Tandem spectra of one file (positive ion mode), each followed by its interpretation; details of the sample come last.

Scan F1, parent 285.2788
strong (>30%): 71.0850 [C5H11+] 285.2779 [C18H37O2+ precursor]
medium (5-30%): 57.0695 [C4H9+] 69.0694 [C5H9+] 83.0850 [C6H11+] 85.1006 [C6H13+] 89.0591 95.0849 [C7H11+] 97.1005 [C7H13+] 103.0747 [C5H11O2+] 117.0904 [C6H13O2+] 121.0641 211.0744 267.1734
Assignment: Likely formula C18H36O2 ([M+H]+, ion C18H37O2+). Likely class: Fatty Acyls. tR 0.1 min.

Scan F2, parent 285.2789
strong (>30%): 71.0850 [C5H11+] 285.2781 [C18H37O2+ precursor]
medium (5-30%): 57.0702 [C4H9+] 69.0695 [C5H9+] 83.0850 [C6H11+] 85.1006 [C6H13+] 89.0592 95.0851 [C7H11+] 97.1006 [C7H13+] 103.0748 [C5H11O2+] 117.0906 [C6H13O2+] 121.0642 211.0749 267.1743
Assignment: Likely formula C18H36O2 ([M+H]+, ion C18H37O2+). tR 0.5 min.

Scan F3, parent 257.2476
strong (>30%): 57.0695 [C4H9+] 71.0851 [C5H11+] 85.1006 [C6H13+] 89.0591 103.0748 [C5H11O2+] 257.2460 [C16H33O2+ precursor]
medium (5-30%): 69.0694 [C5H9+] 83.0850 [C6H11+] 95.0851 [C7H11+] 117.0903 [C6H13O2+] 135.1162 [C10H15+] 211.1476 229.1201 239.1429
Assignment: The ion is C16H33O2+. Likely class: Fatty Acyls. tR 0.5 min.
Structure candidates for C16H32O2 [M+H]+, most likely first: Methyl pentadecanoate, CCCCCCCCCCCCCCC(=O)OC (0.30) | Tetradecyl acetate, CCCCCCCCCCCCCCOC(C)=O (0.05) | Ethyl myristate, CCCCCCCCCCCCCC(=O)OCC (0.03) | not listed (0.62)

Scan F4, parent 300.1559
strong (>30%): 203.1022 [C8H15N2O4+ loss of C5H7NO] 300.1546 [C13H22N3O5+ precursor]
medium (5-30%): 70.0648 [C4H8N+] 85.0280 [C4H5O2+]
weak (<5%): 86.0596 114.0545 116.0703 142.0495 144.1014 157.0973 199.1075 211.1073 241.0338 282.1076
Assignment: Likely formula C13H21N3O5 ([M+H]+, ion C13H22N3O5+). Likely class: Carboxylic acids and derivatives. tR 0.9 min.
Structure candidates for C13H21N3O5 [M+H]+, most likely first: CC(NC(=O)C1CC(O)CN1C(=O)C1CCCN1)C(=O)O (in silico) (0.21) | not listed (0.79)

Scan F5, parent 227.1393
strong (>30%): 70.0647 [C4H8N+] 227.1384 [C11H19N2O3+ precursor]
medium (5-30%): 181.1330 [C10H17N2O+ loss of CH2O2]
weak (<5%): 84.0803 [C5H10N+] 110.0708 116.0701 [C5H10NO2+] 130.0857 [C6H12NO2+ loss of C5H7NO] 148.9897 181.0604 181.0963 207.0309 209.0918 209.1286 [C11H17N2O2+ loss of H2O] 213.0442
Assignment: Likely formula C11H18N2O3 ([M+H]+, ion C11H19N2O3+). tR 1.6 min.

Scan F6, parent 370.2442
strong (>30%): 264.1797 [C12H26NO5+] 370.2415 [C16H36NO8+ precursor]
medium (5-30%): 220.1533 [C10H22NO4+] 308.2055 [C14H30NO6+ loss of C2H6O2]
weak (<5%): 110.0703 114.0910 152.0705 [C8H10NO2+] 153.0735 158.1174 176.1277 [C8H18NO3+] 202.1423 [C10H20NO3+] 324.1515 352.1165 352.2313 [C16H34NO7+ loss of H2O]
Assignment: The ion is C16H36NO8+. Likely class: Benzene and substituted derivatives. tR 1.6 min.

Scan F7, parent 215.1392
strong (>30%): 86.0960 [C5H12N+] 198.1120 [C10H16NO3+ loss of NH3] 215.1390 [C10H19N2O3+ precursor]
medium (5-30%): 139.0723 169.1331 [C9H17N2O+ loss of CH2O2]
weak (<5%): 84.0439 98.0960 104.0700 116.0702 130.0495 151.0723 155.0803 187.1108
Assignment: Likely formula C10H18N2O3 ([M+H]+, ion C10H19N2O3+). Likely class: Carboxylic acids and derivatives. tR 1.8 min.
Structure candidates for C10H18N2O3 [M+H]+, most likely first: 2-amino-5-oxo-5-piperidin-1-ylpentanoic acid, NC(CCC(=O)N1CCCCC1)C(=O)O (in silico) (0.13) | not listed (0.87)

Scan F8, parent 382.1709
strong (>30%): 204.0862 [C8H14NO5+] 248.1124 [C10H18NO6+] 336.1646 [C14H26NO8+ loss of CH2O2] 382.1665 [C15H28NO10+ precursor]
medium (5-30%): 116.0701 [C5H10NO2+] 117.0541 [C5H9O3+] 160.0600 [C6H10NO4+] 176.0913 [C7H14NO4+] 218.1017 [C9H16NO5+] 220.1174 [C9H18NO5+] 234.1331 [C10H20NO5+] 262.1279 [C11H20NO6+] 276.1433 [C12H22NO6+] 322.1852
Assignment: The ion is C15H28NO10+. Likely class: Carboxylic acids and derivatives. tR 2.1 min.

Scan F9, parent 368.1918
strong (>30%): 190.1066 [C8H16NO4+] 322.1848 [C14H28NO7+ loss of CH2O2]
medium (5-30%): 117.0540 [C5H9O3+] 128.0700 [C6H10NO2+] 162.1118 [C7H16NO3+] 278.1589 [C12H24NO6+ loss of C3H6O3] 294.1900 [C13H28NO6+ loss of C2H2O3] 306.1537 [C13H24NO7+ loss of C2H6O2]
weak (<5%): 100.0751 102.1272 146.1169 218.1015 218.1379 [C10H20NO4+] 234.1326
Assignment: The ion is C15H30NO9+. Likely class: Carboxylic acids and derivatives. tR 2.1 min.

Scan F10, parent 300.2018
strong (>30%): 89.0592 [C4H9O2+] 133.0855 [C6H13O3+] 283.1741 [C12H27O7+ loss of NH3]
medium (5-30%): 84.0799 94.0643 101.0590 [C5H9O2+] 107.0693 [C4H11O3+] 138.0909 177.1115 195.1216 [C8H19O5+] 224.1044 239.1480 [C10H23O6+ loss of C2H7NO] 282.1299 282.1692
Assignment: The ion is C12H30NO7+. Likely class: Organooxygen compounds. tR 2.2 min.

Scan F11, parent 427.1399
strong (>30%): 136.0612 [C5H6N5+]
medium (5-30%): 97.0279 [C5H5O2+] 144.0650 [C6H10NO3+] 176.0369 [C6H10NO3S+] 214.0525 [C9H12NO3S+] 232.0631 [C9H14NO4S+]
weak (<5%): 84.0806 146.0268 158.0265 172.0423 178.0524 224.0375 242.0473 [C10H12NO4S+] 409.1621
Assignment: Likely formula C16H22N6O6S ([M+H]+, ion C16H23N6O6S+). Likely class: 5'-deoxyribonucleosides. tR 2.3 min.
Structure candidates for C16H22N6O6S [M+H]+, most likely first: COC(=O)C(CSCC1OC(n2cnc3c(N)ncnc32)C(O)C1O)NC(C)=O (in silico) (0.09) | CC(=O)NC(CCSCC1OC(n2cnc3c(N)ncnc32)C(O)C1O)C(=O)O (in silico) (0.04) | not listed (0.87)

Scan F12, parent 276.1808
strong (>30%): 187.0960 [C9H15O4+ loss of C4H11NO] 276.1791 [C13H26NO5+ precursor]
medium (5-30%): 85.0279 [C4H5O2+] 115.0750 [C6H11O2+] 144.1014 [C7H14NO2+] 145.0490 [C6H9O4+] 152.0560 217.1073 230.1379 [C11H20NO4+ loss of C2H6O] 258.1107
weak (<5%): 99.0436 [C5H7O2+] 159.0648 [C7H11O4+] 199.0958 [C10H15O4+ loss of C3H11NO] 216.1224 [C10H18NO4+ loss of C3H8O]
Assignment: CAR 6:0;O, C13H25NO5, [M+H]+; acylcarnitine by its class-specific fragments. Only the carbons, unsaturation and extra oxygens of the chain are known. tR 2.3 min.

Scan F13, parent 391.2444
strong (>30%): 126.1271 [C8H16N+] 359.2163 [C17H31N2O6+ loss of CH4O]
medium (5-30%): 391.2404 [C18H35N2O7+ precursor]
weak (<5%): 84.0802 245.0907 307.1645 355.1860 373.2316
Assignment: Likely formula C18H34N2O7 ([M+H]+, ion C18H35N2O7+). Likely class: Carboxylic acids and derivatives. tR 2.3 min.
Structure candidates for C18H34N2O7 [M+H]+, most likely first: CCCC1CC(C(=O)NC(C(C)O)C2OC(OC)C(O)C(O)C2O)N(C)C1 (in silico) (0.20) | not listed (0.80)

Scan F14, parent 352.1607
strong (>30%): 190.1068 [C8H16NO4+] 218.1017 [C9H16NO5+] 306.1540 [C13H24NO7+ loss of CH2O2] 352.1582 [C14H26NO9+ precursor]
medium (5-30%): 117.0541 [C5H9O3+] 128.0702 [C6H10NO2+] 219.1051 234.1330 [C10H20NO5+] 262.1279 [C11H20NO6+ loss of C3H6O3] 278.1591 [C12H24NO6+ loss of C2H2O3] 307.1574
weak (<5%): 218.1386 [C10H20NO4+] 246.1332 [C11H20NO5+] 246.1689
Assignment: Likely formula C14H25NO9 ([M+H]+, ion C14H26NO9+). tR 2.4 min.

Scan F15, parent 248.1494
strong (>30%): 88.0751 [C4H10NO+] 187.0959 [C9H15O4+ loss of C2H7NO] 248.1469 [C11H22NO5+ precursor]
medium (5-30%): 106.0857 [C4H12NO2+]
weak (<5%): 70.0647 89.0783 115.0748 129.0540 [C6H9O3+] 143.0698 155.0696 161.0804 188.0990 216.1225 231.1125
Assignment: Likely formula C11H21NO5 ([M+H]+, ion C11H22NO5+). tR 2.4 min.
Structure candidates for C11H21NO5 [M+H]+, most likely first: O=C(O)CCCCCC(=O)OCCNCCO (in silico) (0.22) | not listed (0.78)

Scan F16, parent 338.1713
strong (>30%): 338.1707 [C16H24N3O5+ precursor]
medium (5-30%): 204.1227 [C9H18NO4+] 204.1589 262.2009 292.1651 [C15H22N3O3+ loss of CH2O2] 295.1647 [C15H23N2O4+ loss of HNCO] 320.1599 [C16H22N3O4+ loss of H2O]
weak (<5%): 126.0910 [C7H12NO+] 185.0917 [C8H13N2O3+] 195.0760 [C9H11N2O3+] 277.1541 [C15H21N2O3+ loss of CH3NO2] 296.1681 303.1329 [C16H19N2O4+ loss of H2O + NH3] 321.1618
Assignment: The ion is C16H24N3O5+. tR 2.8 min.

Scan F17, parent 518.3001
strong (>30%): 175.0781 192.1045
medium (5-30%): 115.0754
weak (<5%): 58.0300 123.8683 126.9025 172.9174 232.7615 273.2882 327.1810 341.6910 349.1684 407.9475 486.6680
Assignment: No annotation. tR 3.0 min.

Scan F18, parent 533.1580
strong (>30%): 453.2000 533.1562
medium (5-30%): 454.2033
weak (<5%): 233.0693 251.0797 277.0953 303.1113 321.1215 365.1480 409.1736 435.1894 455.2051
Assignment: Unassigned. tR 3.1 min.

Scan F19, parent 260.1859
strong (>30%): 178.1070 [C7H16NO4+ loss of C6H10] 260.1850 [C13H26NO4+ precursor]
medium (5-30%): 88.0752 [C4H10NO+]
weak (<5%): 86.0596 117.0544 120.0803 [C8H10N+] 130.1224 160.0965 [C7H14NO3+] 170.1535 [C10H20NO+ loss of C3H6O3] 179.1105 201.1019 215.1176 242.1748 243.1781
Assignment: The ion is C13H26NO4+. tR 3.1 min.

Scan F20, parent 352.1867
strong (>30%): 309.1801 [C16H25N2O4+ loss of HNCO] 352.1858 [C17H26N3O5+ precursor]
medium (5-30%): 181.0966 [C9H13N2O2+] 199.1072 [C9H15N2O3+] 209.0915 [C10H13N2O3+] 292.1530 [C16H22NO4+ loss of CH4N2O] 306.1805 [C16H24N3O3+ loss of CH2O2] 310.1833 320.1597 [C16H22N3O4+ loss of CH4O] 334.1753 [C17H24N3O4+ loss of H2O]
weak (<5%): 126.0909 [C7H12NO+] 182.0807 [C9H12NO3+] 303.1328 [C16H19N2O4+ loss of CH7NO] 335.1733
Assignment: The ion is C17H26N3O5+. tR 3.5 min.

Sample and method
Source given for the study: environmental samples
Acquired on: LTQ Orbitrap Elite
Study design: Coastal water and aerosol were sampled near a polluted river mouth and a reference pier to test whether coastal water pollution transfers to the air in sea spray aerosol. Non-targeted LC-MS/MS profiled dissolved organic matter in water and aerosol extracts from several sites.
Latitude and longitude as deposited: 32.55 N, 117.08 W
Method: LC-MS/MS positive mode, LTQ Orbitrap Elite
Extract: PPL solid-phase extraction
Setting: river water (Tijuana River)
Site: Tijuana River
Material: seawater or river water
Data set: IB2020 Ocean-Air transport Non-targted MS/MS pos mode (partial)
